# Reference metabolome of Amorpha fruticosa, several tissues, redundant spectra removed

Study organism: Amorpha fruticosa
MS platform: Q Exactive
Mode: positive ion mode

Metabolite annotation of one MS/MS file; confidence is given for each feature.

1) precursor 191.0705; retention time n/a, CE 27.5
56.9657 82
79.0550 103 C6H7+
91.0548 220 C7H7+
93.0706 115 C7H9+ (C4H2O3 lost)
102.0469 404 C8H6+•
103.0548 895 C8H7+ (C3H4O3 lost)
105.0705 233 C8H9+ (C3H2O3 lost)
107.0860 200 C8H11+ (C3O3 lost)
117.0702 148 C9H9+ (C2H2O3 lost)
118.0417 901 C8H6O+•
119.0859 108 C9H11+ (C2O3 lost)
121.1015 105
130.0416 775 C9H6O+•
131.0494 766 C9H7O+ (C2H4O2 lost)
131.0857 203
133.0286 131 C8H5O2+ (C3H6O lost)
133.1015 251
135.0809 145 C9H11O+ (C2O2 lost)
145.0651 114 C10H9O+ (CH2O2 lost)
145.1014 117
146.0366 199 C9H6O2+•
147.0443 240 C9H7O2+ (C2H4O lost)
148.0519 269 C9H8O2+•
163.0755 100 C10H11O2+ (CO lost)
173.0597 177 C11H9O2+ (H2O lost)
173.1328 185
176.0470 999 C10H8O3+•
191.0703 964 precursor
Identity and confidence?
Composition C11H11O3+; not identified further. Confidence 1.00.

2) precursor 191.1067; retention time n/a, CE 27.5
67.0551 104 C5H7+
79.0549 212 C6H7+
81.0707 77 C6H9+
83.0497 60 C5H7O+
91.0548 323 C7H7+
93.0705 131 C7H9+ (C5H6O2 lost)
95.0861 61 C7H11+ (C5H4O2 lost)
105.0704 307 C8H9+ (C4H6O2 lost)
107.0497 83 C7H7O+ (C5H8O lost)
107.0860 225 C8H11+ (C4H4O2 lost)
109.0653 70 C7H9O+ (C5H6O lost)
117.0702 169 C9H9+ (C3H6O2 lost)
119.0859 215 C9H11+ (C3H4O2 lost)
121.0651 92 C8H9O+ (C4H6O lost)
121.1015 112 C9H13+ (C3H2O2 lost)
129.0702 112 C10H9+ (C2H6O2 lost)
131.0857 999 C10H11+ (C2H4O2 lost)
133.1014 311 C10H13+ (C2H2O2 lost)
135.0808 111 C9H11O+ (C3H4O lost)
145.0650 73 C10H9O+ (C2H6O lost)
145.1013 534 C11H13+ (CH2O2 lost)
147.0806 111 C10H11O+ (C2H4O lost)
149.0962 189 C10H13O+ (C2H2O lost)
163.0756 176 C10H11O2+ (C2H4 lost)
163.1116 81 C11H15O+ (CO lost)
173.0965 250 C12H13O+ (H2O lost)
173.1327 176
191.1068 616 precursor
Best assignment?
Composition C12H15O2+; not identified further. Confidence 0.99.

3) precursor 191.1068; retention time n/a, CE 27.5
67.0551 100 C5H7+
79.0550 204 C6H7+
81.0707 91 C6H9+
91.0548 352 C7H7+
93.0704 138 C7H9+ (C5H6O2 lost)
95.0860 72 C7H11+ (C5H4O2 lost)
105.0704 349 C8H9+ (C4H6O2 lost)
107.0497 74 C7H7O+ (C5H8O lost)
107.0861 242 C8H11+ (C4H4O2 lost)
109.0654 63 C7H9O+ (C5H6O lost)
117.0703 188 C9H9+ (C3H6O2 lost)
119.0858 211 C9H11+ (C3H4O2 lost)
121.0651 110 C8H9O+ (C4H6O lost)
121.1015 105 C9H13+ (C3H2O2 lost)
129.0702 111 C10H9+ (C2H6O2 lost)
131.0858 999 C10H11+ (C2H4O2 lost)
133.1014 402 C10H13+ (C2H2O2 lost)
135.0807 133 C9H11O+ (C3H4O lost)
145.0649 70 C10H9O+ (C2H6O lost)
145.1013 470 C11H13+ (CH2O2 lost)
147.0805 116 C10H11O+ (C2H4O lost)
149.0963 198 C10H13O+ (C2H2O lost)
158.1090 71
163.0756 149 C10H11O2+ (C2H4 lost)
163.1117 71 C11H15O+ (CO lost)
173.0965 225 C12H13O+ (H2O lost)
173.1329 217
191.1068 590 precursor
Annotation?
Composition C12H15O2+; not identified further. Confidence 1.00.
Structure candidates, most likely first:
- CCC=Cc1oc(O)c2c1CCC=C2 as [M+H]+: 0.09
- O=C1CC2CCC(=O)C2CC=CCCO1 as [M+H-H2O]+: 0.05
- O=C(O)CCCCCCC1=CC=CC1=O as [M+H-H2O]+ (in silico): 0.04
- none of these: 0.82

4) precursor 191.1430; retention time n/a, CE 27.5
55.0551 144 C4H7+
67.0551 163 C5H7+
69.0343 122 C4H5O+
69.0707 298 C5H9+
79.0550 192 C6H7+
81.0706 153 C6H9+
83.0862 417 C6H11+
91.0549 306 C7H7+
93.0705 248 C7H9+ (C6H10O lost)
95.0498 166 C6H7O+ (C7H12 lost)
95.0860 194 C7H11+ (C6H8O lost)
105.0704 571 C8H9+ (C5H10O lost)
107.0860 363 C8H11+ (C5H8O lost)
109.0652 231 C7H9O+ (C6H10 lost)
109.1016 417 C8H13+ (C5H6O lost)
117.0705 135 C9H9+ (C4H10O lost)
119.0857 282 C9H11+ (C4H8O lost)
121.1016 322 C9H13+ (C4H6O lost)
131.0858 722 C10H11+ (C3H8O lost)
133.1014 999 C10H13+ (C3H6O lost)
135.0806 559 C9H11O+ (C4H8 lost)
143.0855 116 C11H11+ (C2H8O lost)
145.1012 288 C11H13+ (C2H6O lost)
147.1170 185 C11H15+ (C2H4O lost)
149.0962 365 C10H13O+ (C3H6 lost)
149.1326 207 C11H17+ (C2H2O lost)
173.1329 628 C13H17+ (H2O lost)
191.1431 879 precursor
Identity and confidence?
Composition C13H19O+; not identified further. Confidence 1.00.
Structure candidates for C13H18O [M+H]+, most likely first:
- 4-(2,6,6-trimethylcyclohex-2-en-1-ylidene)but-3-en-2-one, CC(=O)C=C=C1C(C)=CCCC1(C)C: 0.25
- 4-(6,6-dimethyl-2-bicyclo[3.1.1]hept-2-enyl)but-3-en-2-one, CC(=O)C=CC1=CCC2CC1C2(C)C: 0.07
- 6,10-dimethylundeca-3,5,7,9-tetraen-2-one, CC(=O)C=CC=C(C)C=CC=C(C)C: 0.04
- CC(=O)C=CC1=C(C)CC2C1C2(C)C: 0.04
- none of these: 0.60

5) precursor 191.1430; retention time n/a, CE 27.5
67.0550 95 C5H7+
69.0707 121 C5H9+
71.0498 70 C4H7O+
79.0548 112 C6H7+
81.0707 119 C6H9+
83.0861 70 C6H11+
91.0549 198 C7H7+
93.0705 164 C7H9+ (C6H10O lost)
95.0495 79 C6H7O+ (C7H12 lost)
95.0861 130 C7H11+ (C6H8O lost)
105.0704 480 C8H9+ (C5H10O lost)
107.0860 323 C8H11+ (C5H8O lost)
109.0654 139 C7H9O+ (C6H10 lost)
109.1017 270 C8H13+ (C5H6O lost)
119.0860 249 C9H11+ (C4H8O lost)
121.1016 238 C9H13+ (C4H6O lost)
123.0807 88 C8H11O+ (C5H8 lost)
131.0857 464 C10H11+ (C3H8O lost)
133.1013 999 C10H13+ (C3H6O lost)
135.0807 262 C9H11O+ (C4H8 lost)
143.0859 85 C11H11+ (C2H8O lost)
145.1012 213 C11H13+ (C2H6O lost)
147.1171 130 C11H15+ (C2H4O lost)
149.0966 125 C10H13O+ (C3H6 lost)
149.1327 240 C11H17+ (C2H2O lost)
158.1091 167 C12H14+•
173.1328 555 C13H17+ (H2O lost)
191.1431 570 precursor
Annotation?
Composition C13H19O+; not identified further. Confidence 1.00.
Structure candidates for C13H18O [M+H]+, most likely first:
- 4-(2,6,6-trimethylcyclohex-2-en-1-ylidene)but-3-en-2-one, CC(=O)C=C=C1C(C)=CCCC1(C)C: 0.25
- 4-(6,6-dimethyl-2-bicyclo[3.1.1]hept-2-enyl)but-3-en-2-one, CC(=O)C=CC1=CCC2CC1C2(C)C: 0.07
- 6,10-dimethylundeca-3,5,7,9-tetraen-2-one, CC(=O)C=CC=C(C)C=CC=C(C)C: 0.04
- CC(=O)C=CC1=C(C)CC2C1C2(C)C: 0.04
- none of these: 0.60

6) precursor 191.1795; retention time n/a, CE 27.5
55.0551 108 C4H7+
57.0707 34
67.0551 128 C5H7+
69.0707 171 C5H9+
79.0549 245 C6H7+
81.0706 999 C6H9+
83.0862 68 C6H11+
91.0548 75 C7H7+
93.0705 316 C7H9+ (C7H14 lost)
95.0861 365 C7H11+ (C7H12 lost)
97.1017 57 C7H13+ (C7H10 lost)
105.0702 61 C8H9+ (C6H14 lost)
107.0860 489 C8H11+ (C6H12 lost)
109.1016 314 C8H13+ (C6H10 lost)
119.0857 31
121.0653 27
121.1014 232 C9H13+ (C5H10 lost)
123.1171 45 C9H15+ (C5H8 lost)
131.0859 42
133.1015 46 C10H13+ (C4H10 lost)
135.0809 40
135.1170 528 C10H15+ (C4H8 lost)
145.1011 33
147.0442 94
149.1325 73 C11H17+ (C3H6 lost)
173.1325 33
176.0469 35
191.1795 260 precursor
Identity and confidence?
Composition C14H23+; not identified further. Confidence 1.00.

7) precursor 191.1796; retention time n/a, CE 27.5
55.0551 252 C4H7+
56.9657 253
57.0709 99 C4H9+
67.0551 209 C5H7+
69.0707 410 C5H9+
79.0550 241 C6H7+
81.0706 444 C6H9+
83.0862 208 C6H11+
91.0549 179 C7H7+
93.0705 676 C7H9+ (C7H14 lost)
95.0861 756 C7H11+ (C7H12 lost)
97.1018 162 C7H13+ (C7H10 lost)
105.0703 140 C8H9+ (C6H14 lost)
107.0860 999 C8H11+ (C6H12 lost)
109.1016 596 C8H13+ (C6H10 lost)
114.0336 56
119.0860 77 C9H11+ (C5H12 lost)
121.1015 782 C9H13+ (C5H10 lost)
123.1172 75 C9H15+ (C5H8 lost)
128.0494 68
131.0858 68
133.1013 85 C10H13+ (C4H10 lost)
135.1170 798 C10H15+ (C4H8 lost)
145.1016 71
147.0746 179
149.1328 165 C11H17+ (C3H6 lost)
156.0805 107
191.1796 586 precursor
Best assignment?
Composition C14H23+; not identified further. Confidence 1.00.

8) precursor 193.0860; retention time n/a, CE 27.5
55.0188 42 C3H3O+
55.0552 42 C4H7+
67.0551 68 C5H7+
79.0550 151 C6H7+
81.0342 36
81.0706 85 C6H9+
91.0549 158 C7H7+
93.0704 70 C7H9+
95.0498 54 C6H7O+ (C5H6O2 lost)
95.0861 81 C7H11+ (C4H2O3 lost)
103.0547 136 C8H7+ (C3H6O3 lost)
105.0703 999 C8H9+ (C3H4O3 lost)
107.0861 80 C8H11+ (C3H2O3 lost)
109.0654 35
109.1016 116 C8H13+ (C3O3 lost)
115.0546 179 C9H7+ (C2H6O3 lost)
118.0417 104 C8H6O+•
119.0858 142 C9H11+ (C2H2O3 lost)
131.0858 41 C10H11+ (CH2O3 lost)
133.0650 784 C9H9O+ (C2H4O2 lost)
133.1013 352
135.1167 57
137.0963 37
143.0604 69
147.1170 69
161.0599 795 C10H9O2+ (CH4O lost)
175.1488 108
193.0859 150 precursor
What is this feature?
Composition C11H13O3+; not identified further. Confidence 1.00.

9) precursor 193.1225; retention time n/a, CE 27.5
55.0552 219 C4H7+
67.0551 489 C5H7+
69.0707 123 C5H9+
79.0550 436 C6H7+
81.0342 999 C5H5O+
81.0706 346 C6H9+
83.0498 144 C5H7O+
83.0863 141 C6H11+
91.0549 616 C7H7+
93.0705 447 C7H9+
95.0497 470 C6H7O+ (C6H10O lost)
95.0861 179 C7H11+ (C5H6O2 lost)
105.0704 500 C8H9+ (C4H8O2 lost)
107.0859 217 C8H11+ (C4H6O2 lost)
109.1016 261 C8H13+ (C4H4O2 lost)
119.0859 359 C9H11+ (C3H6O2 lost)
129.0702 151 C10H9+ (C2H8O2 lost)
131.0856 202 C10H11+ (C2H6O2 lost)
133.0652 148 C9H9O+ (C3H8O lost)
133.1014 827 C10H13+ (C2H4O2 lost)
135.1170 228 C10H15+ (C2H2O2 lost)
137.0962 146 C9H13O+ (C3H4O lost)
147.1169 284 C11H15+ (CH2O2 lost)
149.0964 154 C10H13O+ (C2H4O lost)
157.1014 190 C12H13+ (2 H2O lost)
175.1119 289 C12H15O+ (H2O lost)
175.1481 142
193.1225 295 precursor
Identity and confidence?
Composition C12H17O2+; not identified further. Confidence 1.00.

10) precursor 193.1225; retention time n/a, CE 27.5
55.0551 103 C4H7+
67.0551 272 C5H7+
79.0549 190 C6H7+
81.0342 999 C5H5O+
81.0706 151 C6H9+
83.0499 58 C5H7O+
83.0862 111 C6H11+
91.0549 192 C7H7+
93.0705 108 C7H9+
95.0497 403 C6H7O+ (C6H10O lost)
95.0861 78 C7H11+ (C5H6O2 lost)
99.0811 51 C6H11O+ (C6H6O lost)
105.0704 193 C8H9+ (C4H8O2 lost)
107.0496 73 C7H7O+ (C5H10O lost)
107.0860 85 C8H11+ (C4H6O2 lost)
109.1016 101 C8H13+ (C4H4O2 lost)
119.0858 134 C9H11+ (C3H6O2 lost)
121.1014 60 C9H13+ (C3H4O2 lost)
129.0700 75 C10H9+ (C2H8O2 lost)
131.0857 67 C10H11+ (C2H6O2 lost)
133.0652 80 C9H9O+ (C3H8O lost)
133.1013 123 C10H13+ (C2H4O2 lost)
135.1170 83 C10H15+ (C2H2O2 lost)
137.0963 49 C9H13O+ (C3H4O lost)
157.1013 57 C12H13+ (2 H2O lost)
175.1123 50 C12H15O+ (H2O lost)
175.1482 58
193.1227 111 precursor
What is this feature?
Composition C12H17O2+; not identified further. Confidence 1.00.

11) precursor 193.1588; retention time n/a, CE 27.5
55.0551 240 C4H7+
67.0551 287 C5H7+
69.0708 212 C5H9+
79.0550 189 C6H7+
81.0706 449 C6H9+
83.0500 118 C5H7O+
83.0862 109 C6H11+
91.0550 197 C7H7+
93.0706 400 C7H9+
95.0861 600 C7H11+ (C6H10O lost)
99.0812 162 C6H11O+ (C7H10 lost)
105.0703 454 C8H9+ (C5H12O lost)
107.0860 581 C8H11+ (C5H10O lost)
109.0652 266 C7H9O+ (C6H12 lost)
109.1016 460 C8H13+ (C5H8O lost)
119.0860 594 C9H11+ (C4H10O lost)
121.1015 187 C9H13+ (C4H8O lost)
123.0810 160 C8H11O+ (C5H10 lost)
123.1172 187 C9H15+ (C4H6O lost)
133.0287 215
133.1014 489 C10H13+ (C3H8O lost)
135.1171 536 C10H15+ (C3H6O lost)
137.0963 296 C9H13O+ (C4H8 lost)
147.1167 196 C11H15+ (C2H6O lost)
149.1326 211 C11H17+ (C2H4O lost)
175.1483 647 C13H19+ (H2O lost)
178.0263 113
193.1590 999 precursor
Which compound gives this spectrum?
Composition C13H21O+; not identified further. Confidence 1.00.

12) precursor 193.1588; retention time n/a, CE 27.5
55.0551 211 C4H7+
67.0186 135 C4H3O+
67.0551 291 C5H7+
69.0707 189 C5H9+
79.0549 227 C6H7+
81.0342 329 C5H5O+
81.0706 372 C6H9+
91.0548 389 C7H7+
93.0705 372 C7H9+
95.0499 178 C6H7O+ (C7H14 lost)
95.0861 448 C7H11+ (C6H10O lost)
105.0704 729 C8H9+ (C5H12O lost)
107.0860 459 C8H11+ (C5H10O lost)
109.0652 151 C7H9O+ (C6H12 lost)
109.1016 378 C8H13+ (C5H8O lost)
119.0859 853 C9H11+ (C4H10O lost)
121.1015 216 C9H13+ (C4H8O lost)
133.0652 184
133.1013 999 C10H13+ (C3H8O lost)
135.1169 594 C10H15+ (C3H6O lost)
137.0961 189 C9H13O+ (C4H8 lost)
147.0438 130
147.1168 302 C11H15+ (C2H6O lost)
153.0183 135
161.0598 119
175.1485 842 C13H19+ (H2O lost)
178.0260 291
193.1591 561 precursor
Best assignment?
Composition C13H21O+; not identified further. Confidence 1.00.

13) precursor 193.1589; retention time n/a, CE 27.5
55.0551 189 C4H7+
67.0551 255 C5H7+
69.0707 209 C5H9+
79.0549 142 C6H7+
81.0343 96 C5H5O+
81.0706 466 C6H9+
83.0498 110 C5H7O+
83.0862 97 C6H11+
91.0548 150 C7H7+
93.0705 393 C7H9+
95.0496 115 C6H7O+ (C7H14 lost)
95.0861 611 C7H11+ (C6H10O lost)
105.0704 392 C8H9+ (C5H12O lost)
107.0860 454 C8H11+ (C5H10O lost)
109.0652 336 C7H9O+ (C6H12 lost)
109.1015 417 C8H13+ (C5H8O lost)
111.0810 119 C7H11O+ (C6H10 lost)
119.0858 595 C9H11+ (C4H10O lost)
121.1014 216 C9H13+ (C4H8O lost)
123.0807 217 C8H11O+ (C5H10 lost)
123.1171 183 C9H15+ (C4H6O lost)
133.1014 469 C10H13+ (C3H8O lost)
135.1170 506 C10H15+ (C3H6O lost)
137.0962 287 C9H13O+ (C4H8 lost)
147.1166 113 C11H15+ (C2H6O lost)
149.1326 225 C11H17+ (C2H4O lost)
175.1483 615 C13H19+ (H2O lost)
193.1588 999 precursor
Identity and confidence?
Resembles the [M+H-2H2O]+ spectrum of 12-Hydroxy lauric acid (O=C(O)CCCCCCCCCCCO, m/z 181.1587); the precursor differs by +C. Ion formula C13H21O+.

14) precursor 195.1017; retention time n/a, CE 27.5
65.0395 53 C5H5+
79.0550 76 C6H7+
81.0707 22
89.0393 29
91.0549 56 C7H7+
93.0340 70 C6H5O+
93.0704 21
95.0862 22
103.0547 239 C8H7+ (C3H8O3 lost)
105.0704 101 C8H9+ (C3H6O3 lost)
107.0496 323 C7H7O+ (C4H8O2 lost)
107.0861 22
111.0446 51 C6H7O2+ (C5H8O lost)
115.0548 38
117.0338 39
120.0570 23
124.0519 23
131.0496 43 C9H7O+ (C2H8O2 lost)
135.0806 187 C9H11O+ (C2H4O2 lost)
138.0663 85
139.0390 311 C7H7O3+ (C4H8 lost)
145.0285 67
149.0596 24
154.0626 999 C8H10O3+•
163.0755 305 C10H11O2+ (CH4O lost)
167.0707 44 C9H11O3+ (C2H4 lost)
177.0547 76
195.1025 57 precursor
What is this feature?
C11H15O3+; most likely C11H14O3 as [M+H]+. No structure assigned. Confidence 0.96.
Structure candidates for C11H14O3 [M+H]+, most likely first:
- Methoxyeugenol, C=CCc1cc(OC)c(O)c(OC)c1: 0.49
- none of these: 0.51

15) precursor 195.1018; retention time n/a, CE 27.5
56.9657 40
67.0552 38
79.0549 169 C6H7+
81.0706 74 C6H9+
91.0549 126 C7H7+
93.0705 57 C7H9+
95.0499 61 C6H7O+
95.0862 40 C7H11+
103.0547 112 C8H7+ (C3H8O3 lost)
105.0703 127 C8H9+ (C3H6O3 lost)
107.0496 999 C7H7O+ (C4H8O2 lost)
107.0861 50 C8H11+ (C3H4O3 lost)
110.0718 68
115.0546 80 C9H7+ (C2H8O3 lost)
117.0337 36
117.0697 35
123.0445 35
135.0806 256 C9H11O+ (C2H4O2 lost)
135.1164 30
138.0663 381
145.0286 58
147.0441 29
154.0626 71
163.0756 297 C10H11O2+ (CH4O lost)
167.0706 379 C9H11O3+ (C2H4 lost)
177.0547 81
180.0786 76
195.1026 258 precursor
Annotation?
Composition C11H15O3+; not identified further. Confidence 1.00.
Structure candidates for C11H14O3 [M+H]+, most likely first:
- 2,6-Dimethoxy-4-(1-propenyl)phenol, CC=Cc1cc(OC)c(O)c(OC)c1: 0.15
- none of these: 0.85

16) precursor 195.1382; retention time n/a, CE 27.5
55.0551 121 C4H7+
67.0551 518 C5H7+
69.0707 144 C5H9+
79.0550 469 C6H7+
81.0342 76 C5H5O+
81.0706 999 C6H9+
83.0499 84 C5H7O+
83.0863 67 C6H11+
91.0549 260 C7H7+
93.0705 594 C7H9+
95.0861 431 C7H11+
97.0655 101 C6H9O+ (C6H10O lost)
105.0703 155 C8H9+ (C4H10O2 lost)
107.0497 244 C7H7O+ (C5H12O lost)
107.0860 254 C8H11+ (C4H8O2 lost)
110.0716 71
117.0704 93 C9H9+ (C3H10O2 lost)
131.0856 113 C10H11+ (C2H8O2 lost)
133.1014 174 C10H13+ (C2H6O2 lost)
135.0809 76 C9H11O+ (C3H8O lost)
135.1170 402 C10H15+ (C2H4O2 lost)
138.0663 296
149.1327 201 C11H17+ (CH2O2 lost)
159.1170 197 C12H15+ (2 H2O lost)
163.0756 91
167.0704 93
177.1277 162 C12H17O+ (H2O lost)
195.1377 167 precursor
Which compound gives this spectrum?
Composition C12H19O2+; not identified further. Confidence 1.00.

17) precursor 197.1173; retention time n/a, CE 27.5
55.0552 75
67.0550 109
79.0549 106 C6H7+
81.0706 128 C6H9+
91.0548 222 C7H7+
93.0705 254 C7H9+
95.0498 103 C6H7O+
95.0862 67 C7H11+
105.0704 392 C8H9+ (C3H8O3 lost)
107.0860 999 C8H11+ (C3H6O3 lost)
109.0653 91 C7H9O+ (C4H8O2 lost)
109.1015 115 C8H13+ (C3H4O3 lost)
119.0859 133 C9H11+ (C2H6O3 lost)
121.0648 64 C8H9O+ (C3H8O2 lost)
121.1014 78
123.1171 44 C9H15+ (C2H2O3 lost)
125.0601 98
132.9585 66
133.1013 856 C10H13+ (CH2O2 + H2O lost)
135.1170 444 C10H15+ (CH2O3 lost)
137.0598 143 C8H9O2+ (C3H8O lost)
137.0959 80 C9H13O+ (C2H4O2 lost)
150.9686 62
151.1120 146 C10H15O+ (CH2O2 lost)
161.0963 365 C11H13O+ (2 H2O lost)
167.1065 99
179.1067 949 C11H15O2+ (H2O lost)
197.1174 689 precursor
Best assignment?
Loliolide, C11H16O3, [M+H]+, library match (level 2). SMILES CC1(C)CC(O)CC2(C)OC(=O)C=C12

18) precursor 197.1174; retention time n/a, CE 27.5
55.0551 29
59.0501 35
67.0551 62
79.0550 74 C6H7+
81.0706 89 C6H9+
91.0549 201 C7H7+
93.0705 244 C7H9+
95.0497 78 C6H7O+
95.0863 52 C7H11+
105.0704 338 C8H9+ (C3H8O3 lost)
107.0860 726 C8H11+ (C3H6O3 lost)
109.0652 59 C7H9O+ (C4H8O2 lost)
109.1017 71 C8H13+ (C3H4O3 lost)
119.0860 88 C9H11+ (C2H6O3 lost)
121.0652 60 C8H9O+ (C3H8O2 lost)
121.1017 29
123.0442 33 C7H7O2+ (C4H10O lost)
123.1171 35 C9H15+ (C2H2O3 lost)
131.0853 34 C10H11+ (CH6O3 lost)
133.1014 752 C10H13+ (CH2O2 + H2O lost)
135.1170 555 C10H15+ (CH2O3 lost)
137.0601 44 C8H9O2+ (C3H8O lost)
137.0963 57 C9H13O+ (C2H4O2 lost)
151.1119 77 C10H15O+ (CH2O2 lost)
161.0963 346 C11H13O+ (2 H2O lost)
167.0857 33
179.1069 999 C11H15O2+ (H2O lost)
197.1174 702 precursor
Annotation?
[M+H]+, C11H16O3, CC1(C)CC(O)CC2(C)OC(=O)C=C12, Loliolide [level 2]

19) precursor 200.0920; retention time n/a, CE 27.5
56.9657 155
67.0552 98 C5H7+
69.0344 114 C4H5O+
69.0708 79 C5H9+
81.0706 70 C6H9+
85.0291 52 C4H5O2+
91.0549 130 C7H7+
93.0706 88 C7H9+
94.0658 291 C6H8N+
95.0498 78 C6H7O+
98.9759 617
108.0813 290 C7H10N+ (C2H4O4 lost)
109.0654 67 C7H9O+ (C2H5NO3 lost)
110.0605 193 C6H8NO+ (C3H6O3 lost)
112.0397 58 C5H6NO2+ (C4H8O2 lost)
112.0763 66 C6H10NO+ (C3H4O3 lost)
116.9863 297
121.0652 59 C8H9O+ (CH5NO3 lost)
122.0604 764 C7H8NO+ (C2H6O3 lost)
134.9966 92
136.0759 792 C8H10NO+ (CH2O2 + H2O lost)
137.0598 162 C8H9O2+ (CH5NO2 lost)
140.0707 999 C7H10NO2+ (C2H4O2 lost)
154.0864 658 C8H12NO2+ (CH2O2 lost)
164.0707 168 C9H10NO2+ (2 H2O lost)
177.0073 57
182.0814 652 C9H12NO3+ (H2O lost)
200.0919 689 precursor
What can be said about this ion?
Composition C9H14NO4+; not identified further. Confidence 1.00.

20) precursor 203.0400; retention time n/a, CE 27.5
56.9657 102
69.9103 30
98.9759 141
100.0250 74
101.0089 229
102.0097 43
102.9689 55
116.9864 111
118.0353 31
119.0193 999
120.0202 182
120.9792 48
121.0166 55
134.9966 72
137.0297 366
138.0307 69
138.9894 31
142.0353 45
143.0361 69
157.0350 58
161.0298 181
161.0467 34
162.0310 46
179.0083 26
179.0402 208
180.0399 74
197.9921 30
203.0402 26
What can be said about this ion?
No confident match or formula.

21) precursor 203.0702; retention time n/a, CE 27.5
67.0551 51 C5H7+
69.0707 41
79.0551 51 C6H7+
81.0706 183
91.0549 110 C7H7+
93.0705 50
95.0861 174
105.0340 33 C7H5O+ (C5H6O2 lost)
105.0704 177 C8H9+ (C4H2O3 lost)
107.0860 93
109.1016 110
119.0859 148 C9H11+ (C3O3 lost)
121.1015 41
129.0702 48 C10H9+ (C2H2O3 lost)
133.0286 33 C8H5O2+ (C4H6O lost)
133.1014 106
147.0805 75 C10H11O+ (C2O2 lost)
147.1170 195
149.0235 74 C8H5O3+ (C4H6 lost)
151.0392 38 C8H7O3+ (C4H4 lost)
161.0236 203 C9H5O3+ (C3H6 lost)
161.0599 74 C10H9O2+ (C2H2O lost)
161.1328 66
167.0343 48
175.0392 47 C10H7O3+ (C2H4 lost)
175.0757 67 C11H11O2+ (CO lost)
185.0601 76 C12H9O2+ (H2O lost)
203.0704 999 precursor
What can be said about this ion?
Composition C12H11O3+; not identified further. Confidence 0.97.
Structure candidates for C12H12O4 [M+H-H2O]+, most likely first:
- Tubasaure, CC1(C)C=Cc2c(ccc(C(=O)O)c2O)O1: 0.16
- C=C(C)C1Cc2c(ccc(C(=O)O)c2O)O1: 0.07
- none of these: 0.77

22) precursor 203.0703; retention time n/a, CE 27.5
79.0550 30 C6H7+
81.0705 54
91.0549 68 C7H7+
95.0132 20 C5H3O2+
95.0860 41
105.0340 32 C7H5O+ (C5H6O2 lost)
105.0704 45 C8H9+ (C4H2O3 lost)
107.0858 22
109.0653 31
109.1014 25
119.0859 68 C9H11+ (C3O3 lost)
128.0625 22 C10H8+•
129.0700 54 C10H9+ (C2H2O3 lost)
133.0285 55 C8H5O2+ (C4H6O lost)
133.1012 22
147.0807 78 C10H11O+ (C2O2 lost)
147.1168 47
149.0235 91 C8H5O3+ (C4H6 lost)
151.0389 24 C8H7O3+ (C4H4 lost)
160.0519 18
161.0235 219 C9H5O3+ (C3H6 lost)
161.0597 72 C10H9O2+ (C2H2O lost)
163.0392 34 C9H7O3+ (C3H4 lost)
167.0340 34
175.0391 45 C10H7O3+ (C2H4 lost)
175.0755 41 C11H11O2+ (CO lost)
185.0599 81 C12H9O2+ (H2O lost)
203.0704 999 precursor
Identity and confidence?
Composition C12H11O3+; not identified further. Confidence 1.00.
